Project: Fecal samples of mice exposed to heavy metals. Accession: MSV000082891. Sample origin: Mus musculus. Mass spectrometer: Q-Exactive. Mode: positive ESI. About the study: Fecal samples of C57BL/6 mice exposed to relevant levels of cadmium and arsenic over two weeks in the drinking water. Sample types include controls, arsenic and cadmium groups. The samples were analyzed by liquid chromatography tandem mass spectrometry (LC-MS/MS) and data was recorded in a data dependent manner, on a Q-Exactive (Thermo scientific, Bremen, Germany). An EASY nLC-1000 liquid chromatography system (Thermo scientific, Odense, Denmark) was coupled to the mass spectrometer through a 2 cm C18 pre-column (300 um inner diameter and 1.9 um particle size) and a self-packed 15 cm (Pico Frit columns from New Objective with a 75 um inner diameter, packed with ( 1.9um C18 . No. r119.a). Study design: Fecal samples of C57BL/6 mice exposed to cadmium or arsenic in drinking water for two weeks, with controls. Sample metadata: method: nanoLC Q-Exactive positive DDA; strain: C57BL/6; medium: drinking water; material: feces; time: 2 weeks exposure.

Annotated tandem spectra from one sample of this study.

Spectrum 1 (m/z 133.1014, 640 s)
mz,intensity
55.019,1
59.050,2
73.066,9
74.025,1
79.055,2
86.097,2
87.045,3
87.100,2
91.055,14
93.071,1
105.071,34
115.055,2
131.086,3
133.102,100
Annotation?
Ion formula C10H13+; adduct and structure open. May be an in-source fragment.
Fragment ions: 79.055 = C6H7+ (loss of C4H6); 91.055 = C7H7+ (loss of C3H6); 93.071 = C7H9+ (loss of C3H4); 105.071 = C8H9+ (loss of C2H4); 133.102 = C10H13+ precursor

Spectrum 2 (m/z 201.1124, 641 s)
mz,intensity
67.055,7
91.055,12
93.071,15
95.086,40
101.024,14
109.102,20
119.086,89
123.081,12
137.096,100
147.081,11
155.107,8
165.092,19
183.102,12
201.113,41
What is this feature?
Ion formula C10H17O4+; adduct and structure open.
Fragment ions: 67.055 = C5H7+; 91.055 = C7H7+; 93.071 = C7H9+; 95.086 = C7H11+; 101.024 = C4H5O3+; 109.102 = C8H13+ (loss of C2H4O4); 119.086 = C9H11+ (loss of CH6O4); 123.081 = C8H11O+ (loss of C2H6O3); 137.096 = C9H13O+ (loss of CH2O2 + H2O); 147.081 = C10H11O+ (loss of 3 H2O); 155.107 = C9H15O2+ (loss of CH2O2); 165.092 = C10H13O2+ (loss of 2 H2O); 183.102 = C10H15O3+ (loss of H2O); 201.113 = C10H17O4+ precursor

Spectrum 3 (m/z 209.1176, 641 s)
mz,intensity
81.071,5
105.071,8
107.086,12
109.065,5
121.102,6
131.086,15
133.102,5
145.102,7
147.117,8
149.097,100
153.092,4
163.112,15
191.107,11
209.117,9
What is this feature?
Ion formula C12H17O3+; adduct and structure open.
Fragment ions: 81.071 = C6H9+; 105.071 = C8H9+; 107.086 = C8H11+; 109.065 = C7H9O+; 121.102 = C9H13+ (loss of C3H4O3); 131.086 = C10H11+ (loss of C2H6O3); 133.102 = C10H13+ (loss of C2H4O3); 145.102 = C11H13+ (loss of CH2O2 + H2O); 147.117 = C11H15+ (loss of CH2O3); 149.097 = C10H13O+ (loss of C2H4O2); 153.092 = C9H13O2+ (loss of C3H4O); 163.112 = C11H15O+ (loss of CH2O2); 191.107 = C12H15O2+ (loss of H2O); 209.117 = C12H17O3+ precursor

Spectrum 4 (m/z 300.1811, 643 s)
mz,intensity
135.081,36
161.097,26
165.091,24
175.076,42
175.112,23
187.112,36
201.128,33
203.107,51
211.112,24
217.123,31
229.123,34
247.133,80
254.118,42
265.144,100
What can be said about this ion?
Ion C15H26NO5+, likely [M+NH4]+ of C15H22O5; structure open.
Fragment ions: 135.081 = C9H11O+; 161.097 = C11H13O+; 165.091 = C10H13O2+; 175.112 = C12H15O+; 187.112 = C13H15O+; 201.128 = C14H17O+ (loss of CH9NO4); 203.107 = C13H15O2+ (loss of C2H11NO3); 211.112 = C15H15O+ (loss of H11NO4); 217.123 = C14H17O2+ (loss of CH9NO3); 229.123 = C15H17O2+ (loss of H9NO3); 247.133 = C15H19O3+ (loss of 2 H2O + NH3); 265.144 = C15H21O4+ (loss of H2O + NH3)

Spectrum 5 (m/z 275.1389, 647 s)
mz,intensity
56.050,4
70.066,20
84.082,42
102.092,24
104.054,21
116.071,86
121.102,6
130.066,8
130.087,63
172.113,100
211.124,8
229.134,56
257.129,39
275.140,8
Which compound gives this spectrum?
Ion C15H19N2O3+, likely [M+H]+ of C15H18N2O3; structure open.
Fragment ions: 56.050 = C3H6N+; 70.066 = C4H8N+; 84.082 = C5H10N+; 102.092 = C5H12NO+; 116.071 = C5H10NO2+; 121.102 = C9H13+; 130.066 = C9H8N+; 130.087 = C6H12NO2+; 172.113 = C12H14N+; 211.124 = C14H15N2+ (loss of CH2O2 + H2O); 229.134 = C14H17N2O+ (loss of CH2O2); 257.129 = C15H17N2O2+ (loss of H2O); 275.140 = C15H19N2O3+ precursor
Candidates for C15H18N2O3 [M+H]+, with the chance of each: CC(C)C(NCC(=O)c1c[nH]c2ccccc12)C(=O)O (in silico), p=12%; other, p=88%

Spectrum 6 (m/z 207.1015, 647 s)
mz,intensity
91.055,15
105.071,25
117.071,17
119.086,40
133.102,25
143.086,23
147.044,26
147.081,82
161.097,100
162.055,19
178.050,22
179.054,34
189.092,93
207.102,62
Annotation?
Ion formula C12H15O3+; adduct and structure open.
Fragment ions: 91.055 = C7H7+; 105.071 = C8H9+; 117.071 = C9H9+ (loss of C3H6O3); 119.086 = C9H11+ (loss of C3H4O3); 133.102 = C10H13+ (loss of C2H2O3); 143.086 = C11H11+ (loss of CH2O2 + H2O); 147.044 = C9H7O2+ (loss of C3H8O); 147.081 = C10H11O+ (loss of C2H4O2); 161.097 = C11H13O+ (loss of CH2O2); 189.092 = C12H13O2+ (loss of H2O); 207.102 = C12H15O3+ precursor

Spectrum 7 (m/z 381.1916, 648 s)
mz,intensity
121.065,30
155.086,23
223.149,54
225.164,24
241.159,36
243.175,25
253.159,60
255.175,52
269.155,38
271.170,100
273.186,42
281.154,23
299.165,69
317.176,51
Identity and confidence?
Ion C20H29O7+, likely [M+H]+ of C20H28O7; structure open. Class: Prenol lipids.
Fragment ions: 121.065 = C8H9O+; 155.086 = C12H11+; 223.149 = C17H19+; 225.164 = C17H21+; 241.159 = C17H21O+; 243.175 = C17H23O+; 253.159 = C18H21O+; 255.175 = C18H23O+; 269.155 = C18H21O2+; 271.170 = C18H23O2+; 273.186 = C18H25O2+; 281.154 = C19H21O2+; 299.165 = C19H23O3+ (loss of CH6O4); 317.176 = C19H25O4+ (loss of CH2O2 + H2O)

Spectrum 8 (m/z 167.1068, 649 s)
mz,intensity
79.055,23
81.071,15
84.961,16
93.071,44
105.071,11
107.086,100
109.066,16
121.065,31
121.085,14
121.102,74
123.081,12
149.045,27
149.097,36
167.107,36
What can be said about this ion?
Ion C10H15O2+, likely [M+H]+ of C10H14O2; structure open.
Fragment ions: 79.055 = C6H7+ (loss of C4H8O2); 81.071 = C6H9+ (loss of C4H6O2); 93.071 = C7H9+ (loss of C3H6O2); 105.071 = C8H9+ (loss of C2H6O2); 107.086 = C8H11+ (loss of C2H4O2); 109.066 = C7H9O+ (loss of C3H6O); 121.065 = C8H9O+ (loss of C2H6O); 121.102 = C9H13+ (loss of CH2O2); 123.081 = C8H11O+ (loss of C2H4O); 149.097 = C10H13O+ (loss of H2O); 167.107 = C10H15O2+ precursor

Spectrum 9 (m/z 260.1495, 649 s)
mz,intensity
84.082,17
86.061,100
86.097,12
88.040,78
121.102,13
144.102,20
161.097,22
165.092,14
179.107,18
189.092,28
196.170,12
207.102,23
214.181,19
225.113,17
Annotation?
Ion formula C12H22NO5+; adduct and structure open.
Fragment ions: 84.082 = C5H10N+; 86.061 = C4H8NO+; 86.097 = C5H12N+; 88.040 = C3H6NO2+; 121.102 = C9H13+; 144.102 = C7H14NO2+; 161.097 = C11H13O+ (loss of CH9NO4); 165.092 = C10H13O2+ (loss of C2H9NO3); 179.107 = C11H15O2+ (loss of CH7NO3); 189.092 = C12H13O2+ (loss of H9NO3); 207.102 = C12H15O3+ (loss of 2 H2O + NH3); 225.113 = C12H17O4+ (loss of H2O + NH3)

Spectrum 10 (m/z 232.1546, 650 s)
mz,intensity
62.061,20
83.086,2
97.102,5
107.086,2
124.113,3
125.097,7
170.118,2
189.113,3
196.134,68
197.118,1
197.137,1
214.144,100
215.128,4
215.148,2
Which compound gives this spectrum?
Ion formula C11H22NO4+; adduct and structure open. Class: Hydroxy acids and derivatives.
Fragment ions: 62.061 = C2H8NO+; 97.102 = C7H13+; 125.097 = C8H13O+; 196.134 = C11H18NO2+ (loss of 2 H2O); 214.144 = C11H20NO3+ (loss of H2O)

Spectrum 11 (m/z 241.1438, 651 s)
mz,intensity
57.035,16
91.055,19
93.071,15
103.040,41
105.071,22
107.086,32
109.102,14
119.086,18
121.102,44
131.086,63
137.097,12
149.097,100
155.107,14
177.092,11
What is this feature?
Ion C13H21O4+, likely [M+H]+ of C13H20O4; structure open.
Fragment ions: 57.035 = C3H5O+; 91.055 = C7H7+; 93.071 = C7H9+; 103.040 = C4H7O3+; 105.071 = C8H9+; 107.086 = C8H11+; 109.102 = C8H13+; 119.086 = C9H11+; 121.102 = C9H13+; 131.086 = C10H11+; 137.097 = C9H13O+; 149.097 = C10H13O+ (loss of C3H8O3); 155.107 = C9H15O2+ (loss of C4H6O2); 177.092 = C11H13O2+ (loss of C2H8O2)

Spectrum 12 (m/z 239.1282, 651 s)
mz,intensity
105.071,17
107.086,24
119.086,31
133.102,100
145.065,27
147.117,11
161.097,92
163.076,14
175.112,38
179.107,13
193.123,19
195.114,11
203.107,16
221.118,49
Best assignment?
Ion C13H19O4+, likely [M+H]+ of C13H18O4; structure open.
Fragment ions: 105.071 = C8H9+; 107.086 = C8H11+; 119.086 = C9H11+; 133.102 = C10H13+; 145.065 = C10H9O+ (loss of C3H10O3); 147.117 = C11H15+ (loss of C2H4O4); 161.097 = C11H13O+ (loss of C2H6O3); 163.076 = C10H11O2+ (loss of C3H8O2); 175.112 = C12H15O+ (loss of CH2O2 + H2O); 179.107 = C11H15O2+ (loss of C2H4O2); 193.123 = C12H17O2+ (loss of CH2O2); 203.107 = C13H15O2+ (loss of 2 H2O); 221.118 = C13H17O3+ (loss of H2O)

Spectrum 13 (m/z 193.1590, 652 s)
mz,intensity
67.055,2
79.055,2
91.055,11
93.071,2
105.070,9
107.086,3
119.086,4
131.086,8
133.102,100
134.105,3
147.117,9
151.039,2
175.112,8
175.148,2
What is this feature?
Ion formula C13H21O+; adduct and structure open.
Fragment ions: 91.055 = C7H7+; 105.070 = C8H9+ (loss of C5H12O); 119.086 = C9H11+ (loss of C4H10O); 131.086 = C10H11+ (loss of C3H10O); 133.102 = C10H13+ (loss of C3H8O); 147.117 = C11H15+ (loss of C2H6O)

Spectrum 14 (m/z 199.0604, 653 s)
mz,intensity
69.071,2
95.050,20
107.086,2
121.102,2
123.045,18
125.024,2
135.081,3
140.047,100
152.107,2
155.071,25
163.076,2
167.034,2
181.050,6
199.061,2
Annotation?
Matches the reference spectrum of Syringic acid. Formula C9H10O5, ion [M+H]+, structure COc1cc(C(=O)O)cc(OC)c1O. Regioisomers cannot be ruled out by MS2.
Fragment ions: 95.050 = C6H7O+; 123.045 = C7H7O2+ (loss of C2H4O3); 125.024 = C6H5O3+ (loss of C3H6O2); 140.047 = C7H8O3+•; 155.071 = C8H11O3+ (loss of CO2); 167.034 = C8H7O4+ (loss of CH4O); 181.050 = C9H9O4+ (loss of H2O); 199.061 = C9H11O5+ precursor

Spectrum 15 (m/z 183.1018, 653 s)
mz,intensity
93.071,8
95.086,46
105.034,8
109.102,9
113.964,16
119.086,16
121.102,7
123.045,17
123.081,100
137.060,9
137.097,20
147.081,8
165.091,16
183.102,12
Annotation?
Ion C10H15O3+, likely [M+H]+ of C10H14O3; structure open.
Fragment ions: 93.071 = C7H9+ (loss of C3H6O3); 95.086 = C7H11+ (loss of C3H4O3); 105.034 = C7H5O+ (loss of C3H10O2); 109.102 = C8H13+ (loss of C2H2O3); 119.086 = C9H11+ (loss of CH2O2 + H2O); 121.102 = C9H13+ (loss of CH2O3); 123.045 = C7H7O2+ (loss of C3H8O); 123.081 = C8H11O+ (loss of C2H4O2); 137.060 = C8H9O2+ (loss of C2H6O); 137.097 = C9H13O+ (loss of CH2O2); 147.081 = C10H11O+ (loss of 2 H2O); 165.091 = C10H13O2+ (loss of H2O); 183.102 = C10H15O3+ precursor

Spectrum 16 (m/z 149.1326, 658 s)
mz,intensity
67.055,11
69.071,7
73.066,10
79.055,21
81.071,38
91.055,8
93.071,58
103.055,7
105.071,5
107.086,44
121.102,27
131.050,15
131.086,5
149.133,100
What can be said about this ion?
Ion formula C11H17+; adduct and structure open.
Fragment ions: 67.055 = C5H7+ (loss of C6H10); 69.071 = C5H9+ (loss of C6H8); 79.055 = C6H7+ (loss of C5H10); 81.071 = C6H9+ (loss of C5H8); 91.055 = C7H7+ (loss of C4H10); 93.071 = C7H9+ (loss of C4H8); 105.071 = C8H9+ (loss of C3H8); 107.086 = C8H11+ (loss of C3H6); 121.102 = C9H13+ (loss of C2H4); 149.133 = C11H17+ precursor

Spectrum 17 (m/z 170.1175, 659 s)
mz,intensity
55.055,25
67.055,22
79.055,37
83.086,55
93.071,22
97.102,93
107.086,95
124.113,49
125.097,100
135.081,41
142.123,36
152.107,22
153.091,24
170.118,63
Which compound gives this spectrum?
Ion formula C9H16NO2+; adduct and structure open.
Fragment ions: 55.055 = C4H7+; 67.055 = C5H7+; 79.055 = C6H7+ (loss of C3H9NO2); 83.086 = C6H11+ (loss of C3H5NO2); 93.071 = C7H9+ (loss of C2H7NO2); 97.102 = C7H13+ (loss of C2H3NO2); 107.086 = C8H11+ (loss of CH5NO2); 124.113 = C8H14N+ (loss of CH2O2); 125.097 = C8H13O+ (loss of CH3NO); 135.081 = C9H11O+ (loss of H2O + NH3); 142.123 = C8H16NO+ (loss of CO); 152.107 = C9H14NO+ (loss of H2O); 153.091 = C9H13O2+ (loss of NH3); 170.118 = C9H16NO2+ precursor

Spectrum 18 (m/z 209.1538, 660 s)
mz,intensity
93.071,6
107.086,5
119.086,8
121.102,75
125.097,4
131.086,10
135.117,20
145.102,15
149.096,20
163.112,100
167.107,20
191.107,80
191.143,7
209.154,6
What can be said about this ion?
Ion formula C13H21O2+; adduct and structure open.
Fragment ions: 93.071 = C7H9+; 107.086 = C8H11+; 119.086 = C9H11+ (loss of C4H10O2); 121.102 = C9H13+ (loss of C4H8O2); 131.086 = C10H11+ (loss of C3H10O2); 135.117 = C10H15+ (loss of C3H6O2); 145.102 = C11H13+ (loss of C2H8O2); 149.096 = C10H13O+ (loss of C3H8O); 163.112 = C11H15O+ (loss of C2H6O); 167.107 = C10H15O2+ (loss of C3H6); 209.154 = C13H21O2+ precursor

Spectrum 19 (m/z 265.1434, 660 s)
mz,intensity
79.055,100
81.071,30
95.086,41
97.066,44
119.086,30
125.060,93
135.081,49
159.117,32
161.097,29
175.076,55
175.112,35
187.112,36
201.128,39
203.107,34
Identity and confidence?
Ion formula C15H21O4+; adduct and structure open.
Fragment ions: 79.055 = C6H7+; 81.071 = C6H9+; 95.086 = C7H11+; 97.066 = C6H9O+; 119.086 = C9H11+; 125.060 = C7H9O2+; 135.081 = C9H11O+; 159.117 = C12H15+; 161.097 = C11H13O+; 175.076 = C11H11O2+ (loss of C4H10O2); 175.112 = C12H15O+ (loss of C3H6O3); 187.112 = C13H15O+ (loss of C2H6O3); 201.128 = C14H17O+ (loss of CH2O2 + H2O); 203.107 = C13H15O2+ (loss of C2H6O2)

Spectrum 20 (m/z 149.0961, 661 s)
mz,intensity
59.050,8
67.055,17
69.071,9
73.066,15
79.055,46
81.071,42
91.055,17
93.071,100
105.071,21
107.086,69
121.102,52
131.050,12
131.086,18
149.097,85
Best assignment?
Ion formula C10H13O+; adduct and structure open.
Fragment ions: 59.050 = C3H7O+ (loss of C7H6); 67.055 = C5H7+ (loss of C5H6O); 69.071 = C5H9+ (loss of C5H4O); 73.066 = C4H9O+ (loss of C6H4); 79.055 = C6H7+ (loss of C4H6O); 81.071 = C6H9+ (loss of C4H4O); 91.055 = C7H7+ (loss of C3H6O); 93.071 = C7H9+ (loss of C3H4O); 105.071 = C8H9+ (loss of C2H4O); 107.086 = C8H11+ (loss of C2H2O); 121.102 = C9H13+ (loss of CO); 131.086 = C10H11+ (loss of H2O); 149.097 = C10H13O+ precursor

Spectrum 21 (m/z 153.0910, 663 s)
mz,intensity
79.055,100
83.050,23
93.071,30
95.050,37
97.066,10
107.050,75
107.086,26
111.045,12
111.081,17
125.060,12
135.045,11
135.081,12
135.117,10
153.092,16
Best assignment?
Ion formula C9H13O2+; adduct and structure open.
Fragment ions: 79.055 = C6H7+ (loss of C3H6O2); 83.050 = C5H7O+ (loss of C4H6O); 93.071 = C7H9+ (loss of C2H4O2); 95.050 = C6H7O+ (loss of C3H6O); 97.066 = C6H9O+ (loss of C3H4O); 107.050 = C7H7O+ (loss of C2H6O); 107.086 = C8H11+ (loss of CH2O2); 111.045 = C6H7O2+ (loss of C3H6); 111.081 = C7H11O+ (loss of C2H2O); 125.060 = C7H9O2+ (loss of C2H4); 135.081 = C9H11O+ (loss of H2O); 153.092 = C9H13O2+ precursor

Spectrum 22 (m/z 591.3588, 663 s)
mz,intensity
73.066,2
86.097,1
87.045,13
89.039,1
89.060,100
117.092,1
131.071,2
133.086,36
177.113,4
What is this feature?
Level 3: C26H54O14 | [M+H]+ | HO-PEG13-OH or isomer | OCCOCCOCCOCCOCCOCCOCCOCCOCCOCCOCCOCCOCCO.
Fragment ions: 87.045 = C4H7O2+; 89.060 = C4H9O2+; 117.092 = C6H13O2+; 131.071 = C6H11O3+; 133.086 = C6H13O3+; 177.113 = C8H17O4+

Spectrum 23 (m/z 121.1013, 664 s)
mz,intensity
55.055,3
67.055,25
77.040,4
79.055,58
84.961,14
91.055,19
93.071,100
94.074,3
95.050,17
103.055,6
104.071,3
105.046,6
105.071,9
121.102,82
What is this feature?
Ion formula C9H13+; adduct and structure open.
Fragment ions: 67.055 = C5H7+ (loss of C4H6); 77.040 = C6H5+ (loss of C3H8); 79.055 = C6H7+ (loss of C3H6); 91.055 = C7H7+ (loss of C2H6); 93.071 = C7H9+ (loss of C2H4); 105.071 = C8H9+ (loss of CH4); 121.102 = C9H13+ precursor

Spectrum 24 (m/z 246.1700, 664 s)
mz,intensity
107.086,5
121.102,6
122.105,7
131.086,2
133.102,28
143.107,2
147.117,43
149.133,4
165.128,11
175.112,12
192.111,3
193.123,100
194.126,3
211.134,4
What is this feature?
Ion C12H24NO4+, likely [M+NH4]+ of C12H20O4; structure open.
Fragment ions: 107.086 = C8H11+; 121.102 = C9H13+; 133.102 = C10H13+; 147.117 = C11H15+ (loss of CH9NO4); 165.128 = C11H17O+ (loss of CH7NO3); 175.112 = C12H15O+ (loss of H9NO3); 193.123 = C12H17O2+ (loss of 2 H2O + NH3)

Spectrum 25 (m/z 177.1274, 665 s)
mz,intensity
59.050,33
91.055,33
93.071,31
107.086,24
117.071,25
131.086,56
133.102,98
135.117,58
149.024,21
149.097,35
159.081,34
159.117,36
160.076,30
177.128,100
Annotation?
Ion formula C12H17O+; adduct and structure open.
Fragment ions: 59.050 = C3H7O+; 91.055 = C7H7+ (loss of C5H10O); 93.071 = C7H9+ (loss of C5H8O); 107.086 = C8H11+ (loss of C4H6O); 117.071 = C9H9+ (loss of C3H8O); 131.086 = C10H11+ (loss of C2H6O); 133.102 = C10H13+ (loss of C2H4O); 135.117 = C10H15+ (loss of C2H2O); 149.097 = C10H13O+ (loss of C2H4); 159.117 = C12H15+ (loss of H2O); 177.128 = C12H17O+ precursor

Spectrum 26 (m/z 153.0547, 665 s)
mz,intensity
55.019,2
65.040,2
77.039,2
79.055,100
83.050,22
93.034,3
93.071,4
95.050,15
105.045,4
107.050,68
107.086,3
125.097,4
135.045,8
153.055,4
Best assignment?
Ion C8H9O3+, likely [M+H]+ of C8H8O3; structure open.
Fragment ions: 79.055 = C6H7+ (loss of C2H2O3); 83.050 = C5H7O+ (loss of C3H2O2); 95.050 = C6H7O+ (loss of C2H2O2); 107.050 = C7H7O+ (loss of CH2O2); 135.045 = C8H7O2+ (loss of H2O); 153.055 = C8H9O3+ precursor
Candidates for C8H8O3 [M+H]+, with the chance of each: 6,8a-dihydro-4aH-pyrano[3,2-b]pyran-2-one, O=C1C=CC2OCC=CC2O1, p=6%; CC1OC1C=C1C=CC(=O)O1 (in silico), p=6%; 5-[(E)-4-hydroxybut-2-enylidene]furan-2-one, O=C1C=CC(=CC=CCO)O1, p=3%; other, p=85%

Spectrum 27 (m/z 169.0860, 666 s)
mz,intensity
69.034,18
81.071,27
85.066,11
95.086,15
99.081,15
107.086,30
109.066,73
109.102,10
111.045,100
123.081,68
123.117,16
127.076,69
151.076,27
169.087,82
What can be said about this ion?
Ion formula C9H13O3+; adduct and structure open.
Fragment ions: 69.034 = C4H5O+; 81.071 = C6H9+ (loss of C3H4O3); 85.066 = C5H9O+ (loss of C4H4O2); 95.086 = C7H11+ (loss of C2H2O3); 99.081 = C6H11O+ (loss of C3H2O2); 107.086 = C8H11+ (loss of CH2O3); 109.066 = C7H9O+ (loss of C2H4O2); 111.045 = C6H7O2+ (loss of C3H6O); 123.081 = C8H11O+ (loss of CH2O2); 127.076 = C7H11O2+ (loss of C2H2O); 151.076 = C9H11O2+ (loss of H2O); 169.087 = C9H13O3+ precursor

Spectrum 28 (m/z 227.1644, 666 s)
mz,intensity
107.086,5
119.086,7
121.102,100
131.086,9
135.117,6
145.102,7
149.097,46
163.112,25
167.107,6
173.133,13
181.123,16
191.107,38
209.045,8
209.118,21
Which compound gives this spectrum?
Ion C13H23O3+, likely [M+H]+ of C13H22O3; structure open.
Fragment ions: 107.086 = C8H11+; 119.086 = C9H11+; 121.102 = C9H13+; 131.086 = C10H11+ (loss of C3H12O3); 135.117 = C10H15+ (loss of C3H8O3); 145.102 = C11H13+ (loss of C2H10O3); 149.097 = C10H13O+ (loss of C3H10O2); 163.112 = C11H15O+ (loss of C2H8O2); 167.107 = C10H15O2+ (loss of C3H8O); 173.133 = C13H17+ (loss of 3 H2O); 181.123 = C11H17O2+ (loss of C2H6O)

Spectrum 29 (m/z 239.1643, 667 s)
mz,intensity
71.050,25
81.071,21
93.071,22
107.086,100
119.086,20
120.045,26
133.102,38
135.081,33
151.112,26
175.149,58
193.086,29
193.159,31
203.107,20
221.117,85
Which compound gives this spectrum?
Ion formula C14H23O3+; adduct and structure open.
Fragment ions: 71.050 = C4H7O+; 81.071 = C6H9+; 93.071 = C7H9+; 107.086 = C8H11+; 119.086 = C9H11+; 133.102 = C10H13+; 135.081 = C9H11O+; 151.112 = C10H15O+ (loss of C4H8O2); 175.149 = C13H19+ (loss of CH2O2 + H2O); 193.159 = C13H21O+ (loss of CH2O2)

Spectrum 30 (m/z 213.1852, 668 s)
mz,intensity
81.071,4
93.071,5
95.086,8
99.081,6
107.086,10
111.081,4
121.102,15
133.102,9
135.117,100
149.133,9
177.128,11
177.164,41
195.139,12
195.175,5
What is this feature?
Ion C13H25O2+, likely [M+H]+ of C13H24O2; structure open.
Fragment ions: 93.071 = C7H9+; 95.086 = C7H11+; 99.081 = C6H11O+; 107.086 = C8H11+; 111.081 = C7H11O+; 133.102 = C10H13+ (loss of C3H12O2); 135.117 = C10H15+ (loss of C3H10O2); 149.133 = C11H17+ (loss of C2H8O2); 177.164 = C13H21+ (loss of 2 H2O); 195.175 = C13H23O+ (loss of H2O)

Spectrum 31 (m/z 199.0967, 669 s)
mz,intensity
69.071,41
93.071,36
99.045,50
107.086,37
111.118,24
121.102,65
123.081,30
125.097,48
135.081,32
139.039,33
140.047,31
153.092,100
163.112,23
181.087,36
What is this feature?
Ion C10H15O4+, likely [M+H]+ of C10H14O4; structure open.
Fragment ions: 69.071 = C5H9+; 93.071 = C7H9+; 99.045 = C5H7O2+; 107.086 = C8H11+ (loss of C2H4O4); 111.118 = C8H15+ (loss of C2O4); 121.102 = C9H13+ (loss of CH2O4); 123.081 = C8H11O+ (loss of C2H4O3); 125.097 = C8H13O+ (loss of C2H2O3); 135.081 = C9H11O+ (loss of CH2O2 + H2O); 139.039 = C7H7O3+ (loss of C3H8O); 140.047 = C7H8O3+•; 153.092 = C9H13O2+ (loss of CH2O2); 181.087 = C10H13O3+ (loss of H2O)

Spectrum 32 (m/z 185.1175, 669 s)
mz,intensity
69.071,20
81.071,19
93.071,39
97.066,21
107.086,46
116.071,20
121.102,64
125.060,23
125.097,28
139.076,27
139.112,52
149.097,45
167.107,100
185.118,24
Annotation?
Formula only (level 4): ion C10H17O3+; adduct uncertain.
Fragment ions: 69.071 = C5H9+; 81.071 = C6H9+; 93.071 = C7H9+ (loss of C3H8O3); 97.066 = C6H9O+ (loss of C4H8O2); 107.086 = C8H11+ (loss of C2H6O3); 121.102 = C9H13+ (loss of CH2O2 + H2O); 125.060 = C7H9O2+ (loss of C3H8O); 125.097 = C8H13O+ (loss of C2H4O2); 139.076 = C8H11O2+ (loss of C2H6O); 139.112 = C9H15O+ (loss of CH2O2); 149.097 = C10H13O+ (loss of 2 H2O); 167.107 = C10H15O2+ (loss of H2O); 185.118 = C10H17O3+ precursor

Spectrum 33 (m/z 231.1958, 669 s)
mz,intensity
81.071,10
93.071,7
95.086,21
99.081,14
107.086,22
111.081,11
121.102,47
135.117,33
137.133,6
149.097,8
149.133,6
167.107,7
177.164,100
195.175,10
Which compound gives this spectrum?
Ion C13H27O3+, likely [M+H]+ of C13H26O3; structure open.
Fragment ions: 81.071 = C6H9+; 93.071 = C7H9+; 95.086 = C7H11+; 99.081 = C6H11O+; 107.086 = C8H11+; 111.081 = C7H11O+; 121.102 = C9H13+; 135.117 = C10H15+ (loss of C3H12O3); 137.133 = C10H17+ (loss of C3H10O3); 149.133 = C11H17+ (loss of C2H10O3); 177.164 = C13H21+ (loss of 3 H2O); 195.175 = C13H23O+ (loss of 2 H2O)
